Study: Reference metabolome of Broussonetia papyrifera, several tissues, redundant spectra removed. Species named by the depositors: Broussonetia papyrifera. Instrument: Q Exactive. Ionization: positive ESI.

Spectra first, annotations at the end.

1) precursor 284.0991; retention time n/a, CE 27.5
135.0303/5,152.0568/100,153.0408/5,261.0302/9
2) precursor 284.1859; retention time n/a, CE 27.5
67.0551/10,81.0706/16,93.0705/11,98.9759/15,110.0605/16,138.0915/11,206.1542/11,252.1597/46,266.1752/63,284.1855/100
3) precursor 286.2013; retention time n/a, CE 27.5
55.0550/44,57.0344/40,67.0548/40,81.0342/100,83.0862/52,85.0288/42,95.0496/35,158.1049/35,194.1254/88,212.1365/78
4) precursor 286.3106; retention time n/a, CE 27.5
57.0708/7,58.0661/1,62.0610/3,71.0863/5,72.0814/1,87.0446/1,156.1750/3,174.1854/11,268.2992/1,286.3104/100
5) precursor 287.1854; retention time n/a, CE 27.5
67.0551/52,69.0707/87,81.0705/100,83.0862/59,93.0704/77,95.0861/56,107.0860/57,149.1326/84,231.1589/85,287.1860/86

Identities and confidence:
1 (284.0991): C10H14N5O5+; most likely C10H13N5O5 as [M+H]+. No structure assigned. Likely class: Purine nucleosides.
Assigned peaks: 153.0408: C5H5N4O2+ loss of C5H9NO3 | 152.0568: C5H6N5O+ loss of C5H8O4 | 135.0303: C5H3N4O+ loss of C5H11NO4
Possible structures for C10H13N5O5 [M+H]+ (probability): Guanosine, Nc1nc2c(ncn2C2OC(CO)C(O)C2O)c(=O)[nH]1, p=43% | not listed, p=57%
2 (284.1859): The ion is C15H26NO4+.
Assigned peaks: 284.1855: precursor | 266.1752: C15H24NO3+ loss of H2O | 252.1597: C14H22NO3+ loss of CH4O | 206.1542: C13H20NO+ loss of C2H6O3 | 138.0915: C8H12NO+ loss of C7H14O3 | 110.0605: C6H8NO+ loss of C9H18O3 | 93.0705: C7H9+ loss of C8H17NO4 | 81.0706: C6H9+ | 67.0551: C5H7+
3 (286.2013): The ion is C15H28NO4+.
Assigned peaks: 95.0496: C6H7O+ loss of C9H21NO3 | 85.0288: C4H5O2+ | 83.0862: C6H11+ | 81.0342: C5H5O+ | 67.0548: C5H7+ | 57.0344: C3H5O+ | 55.0550: C4H7+
4 (286.3106): C18H40NO+; most likely C18H39NO as [M+H]+. No structure assigned. Likely class: Organonitrogen compounds.
Assigned peaks: 286.3104: precursor | 174.1854: C10H24NO+ loss of C8H16 | 156.1750: C10H22N+ loss of C8H18O | 72.0814: C4H10N+ | 71.0863: C5H11+ | 62.0610: C2H8NO+ | 58.0661: C3H8N+ | 57.0708: C4H9+
5 (287.1854): The ion is C15H27O5+.
Assigned peaks: 287.1860: precursor | 231.1589: C12H23O4+ loss of C3H4O | 149.1326: C11H17+ loss of C4H10O5 | 107.0860: C8H11+ loss of C7H16O5 | 95.0861: C7H11+ loss of C8H16O5 | 93.0704: C7H9+ loss of C8H18O5 | 83.0862: C6H11+ | 81.0705: C6H9+ | 69.0707: C5H9+ | 67.0551: C5H7+
